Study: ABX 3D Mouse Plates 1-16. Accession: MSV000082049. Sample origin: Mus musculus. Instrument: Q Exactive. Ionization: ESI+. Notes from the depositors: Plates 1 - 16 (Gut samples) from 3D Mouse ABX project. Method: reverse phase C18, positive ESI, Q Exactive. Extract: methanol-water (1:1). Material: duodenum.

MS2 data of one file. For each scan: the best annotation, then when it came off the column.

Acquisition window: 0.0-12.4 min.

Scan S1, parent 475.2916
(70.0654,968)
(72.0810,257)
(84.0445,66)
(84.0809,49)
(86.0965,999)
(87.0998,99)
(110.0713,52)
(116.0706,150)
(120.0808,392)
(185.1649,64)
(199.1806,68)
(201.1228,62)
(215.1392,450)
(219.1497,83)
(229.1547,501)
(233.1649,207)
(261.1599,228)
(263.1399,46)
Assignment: Likely formula C25H38N4O5 ([M+H]+, ion C25H39N4O5+). Class: Polypeptides. RT = 3.1 min.
Possible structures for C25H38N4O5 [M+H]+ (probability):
  CCC(C)C(N)C(=O)NC(Cc1ccccc1)C(=O)N1CCCC1C(=O)NC(C(=O)O)C(C)C (in silico) (14%)
  CCC(C)C(NC(=O)C(N)Cc1ccccc1)C(=O)N1CCCC1C(=O)NC(C(=O)O)C(C)C (in silico) (5%)
  none of these (81%)
Fragment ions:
  263.1399 = C14H19N2O3+
  261.1599 = C15H21N2O2+
  233.1649 = C14H21N2O+
  229.1547 = C11H21N2O3+
  219.1497 = C13H19N2O+
  215.1392 = C10H19N2O3+
  201.1228 = C9H17N2O3+
  199.1806 = C11H23N2O+
  185.1649 = C10H21N2O+
  120.0808 = C8H10N+
  116.0706 = C5H10NO2+
  110.0713 = C5H8N3+
  86.0965 = C5H12N+
  84.0809 = C5H10N+
  84.0445 = C4H6NO+
  72.0810 = C4H10N+
  70.0654 = C4H8N+

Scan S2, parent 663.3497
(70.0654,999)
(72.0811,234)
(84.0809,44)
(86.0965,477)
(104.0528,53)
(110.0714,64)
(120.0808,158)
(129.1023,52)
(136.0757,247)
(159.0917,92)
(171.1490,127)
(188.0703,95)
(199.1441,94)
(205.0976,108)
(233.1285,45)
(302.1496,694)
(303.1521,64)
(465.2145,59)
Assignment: Likely formula C35H46N6O7 ([M+H]+, ion C35H47N6O7+). Class: Polypeptides. RT = 3.4 min.
Possible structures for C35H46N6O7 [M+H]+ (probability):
  Tynorphin, CC(C)C(N)C(=O)NC(C(=O)NC(Cc1ccc(O)cc1)C(=O)N1CCCC1C(=O)NC(Cc1c[nH]c2ccccc12)C(=O)O)C(C)C (48%)
  none of these (52%)
Fragment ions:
  302.1496 = C16H20N3O3+
  233.1285 = C13H17N2O2+
  205.0976 = C11H13N2O2+
  199.1441 = C10H19N2O2+
  188.0703 = C11H10NO2+
  171.1490 = C9H19N2O+
  159.0917 = C10H11N2+
  136.0757 = C8H10NO+
  120.0808 = C8H10N+
  110.0714 = C5H8N3+
  86.0965 = C5H12N+
  84.0809 = C5H10N+
  72.0811 = C4H10N+
  70.0654 = C4H8N+

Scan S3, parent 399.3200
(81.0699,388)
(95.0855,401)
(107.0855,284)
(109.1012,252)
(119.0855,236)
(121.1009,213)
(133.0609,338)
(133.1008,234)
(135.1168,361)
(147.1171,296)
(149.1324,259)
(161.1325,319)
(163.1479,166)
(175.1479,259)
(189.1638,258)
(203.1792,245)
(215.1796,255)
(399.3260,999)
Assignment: C22H42N2O4, [M+H]+: CCCCCCCCCCCCCCCCCC(=O)NC(CC(N)=O)C(=O)O or an isomer (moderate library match). Branching and double-bond position are not determined by this spectrum. RT = 5.7 min.
Fragment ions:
  399.3260 = C22H43N2O4+ (precursor)
  215.1796 = C16H23+
  203.1792 = C15H23+
  189.1638 = C14H21+
  175.1479 = C13H19+
  163.1479 = C12H19+
  161.1325 = C12H17+
  149.1324 = C11H17+
  147.1171 = C11H15+
  135.1168 = C10H15+
  133.1008 = C10H13+
  133.0609 = C4H9N2O3+
  121.1009 = C9H13+
  119.0855 = C9H11+
  109.1012 = C8H13+
  107.0855 = C8H11+
  95.0855 = C7H11+
  81.0699 = C6H9+

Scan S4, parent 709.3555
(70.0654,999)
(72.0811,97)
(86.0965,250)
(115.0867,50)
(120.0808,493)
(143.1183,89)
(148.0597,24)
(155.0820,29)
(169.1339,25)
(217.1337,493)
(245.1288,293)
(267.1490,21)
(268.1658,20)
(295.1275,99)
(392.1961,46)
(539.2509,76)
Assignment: Likely formula C36H48N6O9 ([M+H]+, ion C36H49N6O9+). Class: Polypeptides. RT = 3.7 min.
Fragment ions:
  539.2509 = C28H35N4O7+
  392.1961 = C23H26N3O3+
  245.1288 = C14H17N2O2+
  217.1337 = C13H17N2O+
  143.1183 = C7H15N2O+
  120.0808 = C8H10N+
  115.0867 = C5H11N2O+
  86.0965 = C5H12N+
  72.0811 = C4H10N+
  70.0654 = C4H8N+

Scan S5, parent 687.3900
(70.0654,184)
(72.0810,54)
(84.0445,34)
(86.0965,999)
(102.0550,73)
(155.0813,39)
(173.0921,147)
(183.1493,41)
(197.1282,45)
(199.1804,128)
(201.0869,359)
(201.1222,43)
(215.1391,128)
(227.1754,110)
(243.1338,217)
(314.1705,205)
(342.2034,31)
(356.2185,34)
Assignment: Likely formula C31H54N6O11 ([M+H]+, ion C31H55N6O11+). Class: Carboxylic acids and derivatives. RT = 3.4 min.
Fragment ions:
  314.1705 = C14H24N3O5+
  243.1338 = C11H19N2O4+
  227.1754 = C12H23N2O2+
  215.1391 = C10H19N2O3+
  201.0869 = C8H13N2O4+
  199.1804 = C11H23N2O+
  197.1282 = C10H17N2O2+
  183.1493 = C10H19N2O+
  173.0921 = C7H13N2O3+
  102.0550 = C4H8NO2+
  86.0965 = C5H12N+
  72.0810 = C4H10N+
  70.0654 = C4H8N+

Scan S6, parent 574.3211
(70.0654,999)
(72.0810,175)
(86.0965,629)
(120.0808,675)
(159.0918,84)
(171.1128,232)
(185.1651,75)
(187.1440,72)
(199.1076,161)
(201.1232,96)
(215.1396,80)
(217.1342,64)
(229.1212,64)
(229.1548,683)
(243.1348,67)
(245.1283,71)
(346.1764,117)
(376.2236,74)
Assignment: Likely formula C29H43N5O7 ([M+H]+, ion C29H44N5O7+). Class: Polypeptides. RT = 3.4 min.
Fragment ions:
  376.2236 = C20H30N3O4+
  346.1764 = C18H24N3O4+
  245.1283 = C14H17N2O2+
  243.1348 = C11H19N2O4+
  229.1548 = C11H21N2O3+
  217.1342 = C13H17N2O+
  215.1396 = C10H19N2O3+
  201.1232 = C9H17N2O3+
  199.1076 = C9H15N2O3+
  187.1440 = C9H19N2O2+
  185.1651 = C10H21N2O+
  171.1128 = C8H15N2O2+
  159.0918 = C10H11N2+
  120.0808 = C8H10N+
  86.0965 = C5H12N+
  72.0810 = C4H10N+
  70.0654 = C4H8N+

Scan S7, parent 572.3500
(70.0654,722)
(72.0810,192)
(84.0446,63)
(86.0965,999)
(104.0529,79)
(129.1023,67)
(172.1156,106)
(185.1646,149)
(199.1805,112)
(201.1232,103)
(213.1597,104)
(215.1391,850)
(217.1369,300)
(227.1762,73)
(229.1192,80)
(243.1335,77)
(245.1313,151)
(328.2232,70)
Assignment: Likely formula C27H49N5O6S ([M+H]+, ion C27H50N5O6S+). Class: Polypeptides. RT = 3.5 min.
Fragment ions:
  328.2232 = C16H30N3O4+
  245.1313 = C11H21N2O2S+
  243.1335 = C11H19N2O4+
  229.1192 = C10H17N2O4+
  227.1762 = C12H23N2O2+
  217.1369 = C10H21N2OS+
  215.1391 = C10H19N2O3+
  213.1597 = C11H21N2O2+
  201.1232 = C9H17N2O3+
  199.1805 = C11H23N2O+
  185.1646 = C10H21N2O+
  172.1156 = C9H18NS+
  104.0529 = C4H10NS+
  86.0965 = C5H12N+
  84.0446 = C4H6NO+
  72.0810 = C4H10N+
  70.0654 = C4H8N+

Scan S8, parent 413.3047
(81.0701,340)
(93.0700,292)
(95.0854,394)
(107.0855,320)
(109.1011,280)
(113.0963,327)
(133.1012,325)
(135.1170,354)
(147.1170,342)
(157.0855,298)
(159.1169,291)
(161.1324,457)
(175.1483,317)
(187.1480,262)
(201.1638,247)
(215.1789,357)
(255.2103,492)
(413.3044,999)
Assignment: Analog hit: a known compound | CC(CCC(O)C(C)C(=O)O)C1CCC2C3C(O)CC4CC(O)CCC4(C)C3CCC12C | [M+H-2H2O]+ | delta -2.0157 | -H2. That gives C27H41O3+. Treat the relationship as a lead only. RT = 5.9 min.
Fragment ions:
  413.3044 = C27H41O3+ (precursor)
  255.2103 = C19H27+
  215.1789 = C16H23+
  201.1638 = C15H21+
  187.1480 = C14H19+
  175.1483 = C13H19+
  161.1324 = C12H17+
  159.1169 = C12H15+
  157.0855 = C8H13O3+
  147.1170 = C11H15+
  135.1170 = C10H15+
  133.1012 = C10H13+
  109.1011 = C8H13+
  107.0855 = C8H11+
  95.0854 = C7H11+
  93.0700 = C7H9+

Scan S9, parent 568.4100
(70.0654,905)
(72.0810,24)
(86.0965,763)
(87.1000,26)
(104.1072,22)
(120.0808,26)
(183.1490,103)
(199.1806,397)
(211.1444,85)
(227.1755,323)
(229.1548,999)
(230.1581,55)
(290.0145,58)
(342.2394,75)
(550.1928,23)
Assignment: Likely formula C29H53N5O6 ([M+H]+, ion C29H54N5O6+). RT = 3.8 min.
Fragment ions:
  342.2394 = C17H32N3O4+
  229.1548 = C11H21N2O3+
  227.1755 = C12H23N2O2+
  211.1444 = C11H19N2O2+
  199.1806 = C11H23N2O+
  183.1490 = C10H19N2O+
  86.0965 = C5H12N+
  70.0654 = C4H8N+

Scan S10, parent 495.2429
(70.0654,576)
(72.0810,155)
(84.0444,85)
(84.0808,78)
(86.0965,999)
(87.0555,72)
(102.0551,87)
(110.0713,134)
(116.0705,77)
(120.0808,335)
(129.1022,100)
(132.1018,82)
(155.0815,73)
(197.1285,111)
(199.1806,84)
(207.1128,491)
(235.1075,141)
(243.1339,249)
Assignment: Composition C23H35N4O8+; not identified further. Class: Polypeptides. RT = 3.1 min.
Fragment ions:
  243.1339 = C11H19N2O4+
  235.1075 = C12H15N2O3+
  207.1128 = C11H15N2O2+
  199.1806 = C11H23N2O+
  197.1285 = C10H17N2O2+
  155.0815 = C7H11N2O2+
  132.1018 = C6H14NO2+
  120.0808 = C8H10N+
  116.0705 = C5H10NO2+
  110.0713 = C5H8N3+
  102.0551 = C4H8NO2+
  87.0555 = C3H7N2O+
  86.0965 = C5H12N+
  84.0808 = C5H10N+
  84.0444 = C4H6NO+
  72.0810 = C4H10N+
  70.0654 = C4H8N+

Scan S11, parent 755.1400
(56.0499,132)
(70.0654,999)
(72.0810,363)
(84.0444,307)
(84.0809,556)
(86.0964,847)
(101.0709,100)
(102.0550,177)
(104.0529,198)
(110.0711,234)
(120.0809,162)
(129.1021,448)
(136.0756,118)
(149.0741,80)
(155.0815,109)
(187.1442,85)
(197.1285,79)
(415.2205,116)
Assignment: Formula only (level 4): C22H34N4O23S, [M+H]+. RT = 4.1 min.
Fragment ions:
  197.1285 = C10H17N2O2+
  187.1442 = C9H19N2O2+
  155.0815 = C7H11N2O2+
  149.0741 = C5H13N2OS+
  136.0756 = C8H10NO+
  120.0809 = C8H10N+
  110.0711 = C5H8N3+
  104.0529 = C4H10NS+
  102.0550 = C4H8NO2+
  101.0709 = C4H9N2O+
  86.0964 = C5H12N+
  84.0809 = C5H10N+
  84.0444 = C4H6NO+
  72.0810 = C4H10N+
  70.0654 = C4H8N+
  56.0499 = C3H6N+

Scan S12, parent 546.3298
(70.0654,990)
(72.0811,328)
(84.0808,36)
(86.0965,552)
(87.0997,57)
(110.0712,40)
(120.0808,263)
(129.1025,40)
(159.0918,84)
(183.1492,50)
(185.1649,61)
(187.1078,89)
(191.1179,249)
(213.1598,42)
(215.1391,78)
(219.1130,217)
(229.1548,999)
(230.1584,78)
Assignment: Composition C28H44N5O6+; not identified further. RT = 3.3 min.
Fragment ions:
  229.1548 = C11H21N2O3+
  219.1130 = C12H15N2O2+
  215.1391 = C10H19N2O3+
  213.1598 = C11H21N2O2+
  191.1179 = C11H15N2O+
  187.1078 = C8H15N2O3+
  185.1649 = C10H21N2O+
  183.1492 = C10H19N2O+
  159.0918 = C10H11N2+
  120.0808 = C8H10N+
  86.0965 = C5H12N+
  72.0811 = C4H10N+
  70.0654 = C4H8N+

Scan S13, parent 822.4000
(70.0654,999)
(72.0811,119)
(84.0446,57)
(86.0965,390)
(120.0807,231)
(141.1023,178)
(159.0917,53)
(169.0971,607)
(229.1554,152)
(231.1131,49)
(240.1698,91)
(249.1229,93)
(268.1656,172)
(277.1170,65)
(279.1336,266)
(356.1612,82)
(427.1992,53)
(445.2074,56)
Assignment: Likely formula C41H55N7O11 ([M+H]+, ion C41H56N7O11+). Class: Carboxylic acids and derivatives. RT = 3.3 min.
Fragment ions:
  279.1336 = C14H19N2O4+
  268.1656 = C13H22N3O3+
  249.1229 = C13H17N2O3+
  240.1698 = C12H22N3O2+
  231.1131 = C13H15N2O2+
  229.1554 = C11H21N2O3+
  169.0971 = C8H13N2O2+
  159.0917 = C10H11N2+
  141.1023 = C7H13N2O+
  120.0807 = C8H10N+
  86.0965 = C5H12N+
  84.0446 = C4H6NO+
  72.0811 = C4H10N+
  70.0654 = C4H8N+

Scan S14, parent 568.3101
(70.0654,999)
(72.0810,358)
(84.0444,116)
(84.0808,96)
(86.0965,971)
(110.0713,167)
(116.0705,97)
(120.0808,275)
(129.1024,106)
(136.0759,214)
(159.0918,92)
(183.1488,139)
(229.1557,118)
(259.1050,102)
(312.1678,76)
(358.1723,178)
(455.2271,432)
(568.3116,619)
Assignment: Likely formula C28H43N5O6 ([M+Na]+, ion C28H43N5NaO6+). Class: Polypeptides. This ion alone may not settle the call. RT = 3.3 min.
Fragment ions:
  568.3116 = C28H43N5NaO6+ (precursor)
  259.1050 = C12H16N2NaO3+
  183.1488 = C10H19N2O+
  159.0918 = C10H11N2+
  136.0759 = C8H10NO+
  120.0808 = C8H10N+
  116.0705 = C5H10NO2+
  110.0713 = C5H8N3+
  86.0965 = C5H12N+
  84.0808 = C5H10N+
  84.0444 = C4H6NO+
  72.0810 = C4H10N+
  70.0654 = C4H8N+

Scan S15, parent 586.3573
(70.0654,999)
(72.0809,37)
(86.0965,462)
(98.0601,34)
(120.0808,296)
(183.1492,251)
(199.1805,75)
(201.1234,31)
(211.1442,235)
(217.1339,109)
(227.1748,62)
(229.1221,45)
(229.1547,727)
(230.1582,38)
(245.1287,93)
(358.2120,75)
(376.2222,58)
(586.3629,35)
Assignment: Likely formula C31H47N5O6 ([M+H]+, ion C31H48N5O6+). RT = 3.8 min.
Fragment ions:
  586.3629 = C31H48N5O6+ (precursor)
  376.2222 = C20H30N3O4+
  358.2120 = C20H28N3O3+
  245.1287 = C14H17N2O2+
  229.1547 = C11H21N2O3+
  229.1221 = C15H17O2+
  227.1748 = C12H23N2O2+
  217.1339 = C13H17N2O+
  211.1442 = C11H19N2O2+
  199.1805 = C11H23N2O+
  183.1492 = C10H19N2O+
  120.0808 = C8H10N+
  86.0965 = C5H12N+
  70.0654 = C4H8N+

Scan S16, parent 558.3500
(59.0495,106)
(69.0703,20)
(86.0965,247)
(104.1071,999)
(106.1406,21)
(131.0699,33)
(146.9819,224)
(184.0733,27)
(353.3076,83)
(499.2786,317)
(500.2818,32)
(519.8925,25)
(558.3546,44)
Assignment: Likely formula C27H54NO7P ([M+Na]+, ion C27H54NNaO7P+). Class: Glycerophospholipids. RT = 6.6 min.
Fragment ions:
  558.3546 = C27H54NNaO7P+ (precursor)
  499.2786 = C24H45NaO7P+ (C3H9N lost)
  146.9819 = C2H5NaO4P+
  104.1071 = C5H14NO+
  86.0965 = C5H12N+
  59.0495 = C3H7O+
